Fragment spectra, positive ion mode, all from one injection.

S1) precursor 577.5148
30-100%	95.085 [C7H11+] / 109.101 [C8H13+] / 121.101 [C9H13+] / 97.101 [C7H13+] / 135.116 [C10H15+]
5-30%	123.116 [C9H15+] / 577.515 [C37H69O4+ precursor] / 93.070 [C7H9+] / 107.085 [C8H11+] / 149.132 [C11H17+] / 111.116 [C8H15+] / 137.132 [C10H17+] / 265.252 [C18H33O+] / 247.240 [C18H31+] / 151.148 [C11H19+] / 239.236 [C16H31O+] / 165.163 [C12H21+]
0-5%	163.147 [C12H19+] / 153.127 / 111.080 / 139.111 / 125.132
What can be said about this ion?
Composition C37H69O4+; not identified further. Class: Glycerolipids. It comes off at 60.9 min.

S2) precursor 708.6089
30-100%	409.329 [C25H45O4+] / 551.325
5-30%	603.531 [C39H71O4+ loss of C4H11NO2] / 495.263 / 607.387 / 265.251 [C18H33O+] / 95.085 [C7H11+] / 184.072 / 109.101 [C8H13+] / 121.101 [C9H13+] / 135.116 [C10H15+] / 411.344 [C25H47O4+] / 435.345 [C27H47O4+] / 97.101 [C7H13+] / 247.240 [C18H31+] / 575.502 [C37H67O4+ loss of C6H15NO2]
0-5%	149.132 [C11H17+] / 663.449 / 111.116 / 123.116 / 163.147 / 439.200
Identity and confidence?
C43H82NO6+; most likely C43H78O6 as [M+NH4]+. No structure assigned. Class: Glycerolipids. It comes off at 63.6 min.

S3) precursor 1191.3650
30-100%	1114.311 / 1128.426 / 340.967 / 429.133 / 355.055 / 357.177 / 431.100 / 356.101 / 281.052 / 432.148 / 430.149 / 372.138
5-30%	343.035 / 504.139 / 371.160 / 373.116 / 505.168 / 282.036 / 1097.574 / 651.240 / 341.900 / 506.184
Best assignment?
Unknown. It comes off at 62.2 min.

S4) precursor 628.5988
30-100%	264.267 [C18H34N+] / 262.252 [C18H32N+] / 265.271 / 263.255
5-30%	282.278 [C18H36NO+] / 280.262 [C18H34NO+] / 252.267 [C17H34N+] / 250.251 [C17H32N+] / 283.281 / 281.265 / 628.598 [C42H78NO2+ precursor] / 611.592 / 253.271 / 251.255
0-5%	95.085 [C7H11+] / 610.589 / 109.101 / 121.101 / 135.116
Best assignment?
[M+H-H2O]+ of Cer 42:3;O2, C42H79NO3 (rule-based lipid annotation). Only the total of carbons and double bonds is known. It comes off at 59.8 min.

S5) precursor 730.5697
30-100%	339.288 [C21H39O3+] / 184.072 [C5H15NO4P+] / 367.319 [C23H43O3+] / 294.314 [C20H40N+]
5-30%	619.140 / 266.283 [C18H36N+] / 95.085 [C7H11+] / 109.101 [C8H13+] / 121.101 [C9H13+] / 135.116 [C10H15+] / 392.290 [C20H43NO4P+] / 97.101 [C7H13+] / 675.202 / 364.260 [C18H39NO4P+] / 149.132 [C11H17+] / 107.085 [C8H11+] / 111.116 [C8H15+] / 123.116 [C9H15+] / 93.070 [C7H9+]
0-5%	265.251 [C18H33O+] / 124.999 [C2H6O4P+] / 293.283 [C20H37O+]
Best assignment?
Composition C41H81NO7P+; not identified further. Class: Glycerophospholipids. It comes off at 60.6 min.

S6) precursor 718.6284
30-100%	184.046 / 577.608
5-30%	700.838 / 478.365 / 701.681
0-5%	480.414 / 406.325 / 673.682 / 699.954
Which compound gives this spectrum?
Not annotated. It comes off at 61.2 min.

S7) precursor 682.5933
30-100%	409.329 [C25H45O4+] / 383.314 [C23H43O4+] / 577.515 [C37H69O4+ loss of C4H11NO2]
5-30%	265.251 [C18H33O+] / 95.085 [C7H11+] / 109.101 [C8H13+] / 239.236 [C16H31O+] / 97.101 [C7H13+] / 247.240 [C18H31+] / 121.101 [C9H13+] / 135.116 [C10H15+]
0-5%	123.116 [C9H15+] / 111.116 / 381.297 / 137.132 / 149.132
Annotation?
C41H80NO6+; most likely C41H76O6 as [M+NH4]+. No structure assigned. Class: Glycerolipids. It comes off at 63.3 min.

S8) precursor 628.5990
30-100%	262.252 [C18H32N+] / 264.268 [C18H34N+]
5-30%	280.262 [C18H34NO+] / 282.278 [C18H36NO+] / 250.252 [C17H32N+] / 252.267 [C17H34N+]
0-5%	610.590 / 628.599 [C42H78NO2+ precursor]
What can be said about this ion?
[M+H-H2O]+ of Cer 42:3;O2, C42H79NO3 (rule-based lipid annotation). Only the total of carbons and double bonds is known. It comes off at 60.0 min.

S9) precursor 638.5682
30-100%	311.293 [C20H39O2+] / 283.262 [C18H35O2+]
0-5%	341.304 / 184.072 / 337.270
Best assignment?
C39H76NO5+; most likely C39H72O5 as [M+NH4]+. No structure assigned. Class: Glycerolipids. It comes off at 59.8 min.

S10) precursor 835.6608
30-100%	653.601 / 652.596 [C42H79NNaO2+ loss of C5H14NO4P] / 777.592
5-30%	146.981 [C2H5NaO4P+] / 776.588 [C44H84NNaO6P+ loss of C3H9N] / 184.072
0-5%	613.607
Identity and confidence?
Lipid SM 42:2;O2 (C47H93N2O6P, [M+Na]+); chains and positions are not fixed. It comes off at 62.1 min.

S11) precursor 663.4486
30-100%	495.263 [C30H40O4P+ loss of C12H24] / 439.201 [C26H32O4P+]
5-30%	551.325 [C34H48O4P+ loss of C8H16] / 383.138 [C22H24O4P+]
What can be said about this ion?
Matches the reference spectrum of Tris(2,4-di-tert-butylphenyl)phosphate. Formula C42H63O4P, ion [M+H]+, structure CC(C)(C)c1ccc(OP(=O)(Oc2ccc(C(C)(C)C)cc2C(C)(C)C)Oc2ccc(C(C)(C)C)cc2C(C)(C)C)c(C(C)(C)C)c1. (Organic acids and derivatives > Organic phosphoric acids and derivatives). It comes off at 62.6 min.

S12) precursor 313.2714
30-100%	313.272 [C19H37O3+ precursor]
5-30%	95.085 [C7H11+] / 257.246 [C16H33O2+ loss of C3H4O] / 109.101 [C8H13+]
0-5%	123.116 [C9H15+ loss of C10H22O3] / 239.236 [C16H31O+ loss of C3H6O2] / 97.101 [C7H13+] / 137.132 [C10H17+ loss of C9H20O3] / 103.075 [C5H11O2+] / 111.116 [C8H15+] / 221.225 [C16H29+ loss of C3H8O3] / 151.147 [C11H19+ loss of C8H18O3] / 117.090 [C6H13O2+ loss of C13H24O] / 125.132 [C9H17+ loss of C10H20O3] / 165.162 [C12H21+ loss of C7H16O3] / 101.059 [C5H9O2+]
Best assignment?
Composition C19H37O3+; not identified further. Class: Glycerolipids. It comes off at 61.5 min.

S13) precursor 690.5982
30-100%	341.303 [C21H41O3+] / 389.303 [C25H41O3+] / 315.266 [C22H35O+]
5-30%	95.085 [C7H11+] / 297.256 [C22H33+] / 184.072 / 203.178 [C15H23+] / 109.101 [C8H13+] / 121.101 [C9H13+] / 217.193 [C16H25+] / 105.069 [C8H9+] / 133.100 [C10H13+] / 131.085 [C10H11+] / 119.085 [C9H11+] / 655.561 [C43H75O4+ loss of H2O + NH3] / 135.117 [C10H15+] / 145.100 [C11H13+] / 147.116 [C11H15+] / 93.070 [C7H9+] / 91.054 [C7H7+] / 185.131 [C14H17+] / 123.116 [C9H15+]
Which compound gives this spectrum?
Level 3: DG 18:0_22:4 | C43H76O5 | [M+NH4]+. It comes off at 61.1 min.

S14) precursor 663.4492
30-100%	495.263 [C30H40O4P+ loss of C12H24] / 551.325 [C34H48O4P+ loss of C8H16]
5-30%	439.201 [C26H32O4P+] / 607.388 [C38H56O4P+ loss of C4H8]
Best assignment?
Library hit: Tris(2,4-di-tert-butylphenyl)phosphate; C42H63O4P; [M+H]+; CC(C)(C)c1cc(C(C)(C)C)ccc1OP(=O)(Oc1ccc(C(C)(C)C)cc1C(C)(C)C)Oc1ccc(C(C)(C)C)cc1C(C)(C)C. (Organic acids and derivatives / Organic phosphoric acids and derivatives). It comes off at 64.0 min.

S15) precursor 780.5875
30-100%	264.267 [C18H34N+] / 389.303 [C25H41O3+]
5-30%	184.072 [C5H15NO4P+] / 361.272 [C23H37O3+] / 392.290 [C20H43NO4P+] / 252.267 [C17H34N+] / 282.278 [C18H36NO+] / 420.322 [C22H47NO4P+] / 250.251 [C17H32N+] / 294.314 [C20H40N+] / 322.345 [C22H44N+] / 121.101 [C9H13+] / 95.085 [C7H11+] / 119.085 [C9H11+] / 93.070 [C7H9+] / 203.178 [C15H23+] / 107.085 [C8H11+]
0-5%	133.101 [C10H13+] / 602.621 [C41H80NO+ loss of C4H3O6P] / 105.069 [C8H9+] / 146.981 / 109.101
Annotation?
Composition C45H83NO7P+; not identified further. Class: Glycerophospholipids. It comes off at 60.8 min.

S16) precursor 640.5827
30-100%	339.288 [C21H39O3+] / 341.303 [C21H41O3+] / 605.547 [C39H73O4+ loss of H2O + NH3] / 283.262 [C18H35O2+] / 311.293 [C20H39O2+] / 367.319 [C23H43O3+] / 313.273 [C19H37O3+]
5-30%	284.266 / 312.296 / 622.607 / 109.100 [C8H13+] / 95.086 [C7H11+] / 169.094 / 246.215 / 93.065 / 460.887 / 269.933 / 194.091 / 111.114
Identity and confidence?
DG 18:0_18:1, C39H74O5, [M+NH4]+; diacylglycerol by its class-specific fragments. It comes off at 61.5 min.

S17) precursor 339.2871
30-100%	339.288 [C21H39O3+ precursor] / 95.085 [C7H11+] / 121.101 [C9H13+] / 97.101 [C7H13+] / 109.101 [C8H13+] / 135.116 [C10H15+] / 107.085 [C8H11+] / 93.069 [C7H9+] / 149.132 [C11H17+ loss of C10H22O3]
5-30%	111.116 [C8H15+] / 123.116 [C9H15+] / 97.064 [C6H9O+] / 111.080 [C7H11O+] / 247.241 [C18H31+ loss of C3H8O3] / 265.251 [C18H33O+ loss of C3H6O2] / 139.111 [C9H15O+] / 125.095 [C8H13O+] / 163.147 [C12H19+ loss of C9H20O3] / 153.127 [C10H17O+ loss of C11H22O2] / 137.132 [C10H17+] / 177.163 [C13H21+ loss of C8H18O3] / 165.162 [C12H21+ loss of C9H18O3]
What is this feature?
Composition C21H39O3+; not identified further. It comes off at 61.7 min.

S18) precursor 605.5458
30-100%	605.547 [C39H73O4+ precursor] / 95.085 [C7H11+] / 109.101 [C8H13+] / 97.101 [C7H13+]
5-30%	135.116 [C10H15+] / 121.101 [C9H13+] / 123.116 [C9H15+] / 265.251 [C18H33O+] / 111.116 [C8H15+] / 149.132 [C11H17+] / 137.132 [C10H17+] / 247.241 [C18H31+] / 93.070 [C7H9+] / 107.085 [C8H11+] / 267.267 [C18H35O+] / 151.147 [C11H19+]
0-5%	165.163 [C12H21+] / 163.147 [C12H19+] / 293.283 [C20H37O+] / 125.132 [C9H17+] / 99.080 [C6H11O+] / 177.163
What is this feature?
Composition C39H73O4+; not identified further. Class: Glycerolipids. It comes off at 61.5 min.

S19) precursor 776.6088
30-100%	184.072 [C5H15NO4P+] / 652.598
5-30%	653.602 / 146.981
0-5%	124.999 / 185.076 / 385.273 / 612.606
Which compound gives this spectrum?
C43H87NO8P+; most likely C43H86NO8P as [M+H]+. No structure assigned. Class: Glycerophospholipids. It comes off at 61.1 min.

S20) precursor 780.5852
30-100%	389.303 [C25H41O3+] / 184.072 [C5H15NO4P+] / 164.007 / 146.981 / 120.966 / 655.615 / 737.542 [C43H78O7P+ loss of C2H5N]
5-30%	361.272 [C23H37O3+] / 95.085 [C7H11+] / 597.482 [C32H70O7P+ loss of C13H13N] / 392.290 [C20H43NO4P+] / 121.101 [C9H13+] / 294.314 [C20H40N+] / 656.619 / 109.101 [C8H13+] / 639.565 [C43H75O3+ loss of C2H8NO4P] / 93.070 [C7H9+] / 135.116 [C10H15+] / 307.298 [C21H39O+] / 617.583 [C41H77O3+ loss of C4H6NO4P] / 420.322 [C22H47NO4P+] / 322.345 [C22H44N+]
What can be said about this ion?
Composition C45H83NO7P+; not identified further. Class: Glycerophospholipids. It comes off at 62.4 min.

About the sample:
Organism: Mus musculus
Acquired on: LTQ Orbitrap Velos Pro
Method: lipidomics LC-MS/MS positive mode, LTQ Orbitrap Velos Pro
Time: 7 days
Material: lung
Project: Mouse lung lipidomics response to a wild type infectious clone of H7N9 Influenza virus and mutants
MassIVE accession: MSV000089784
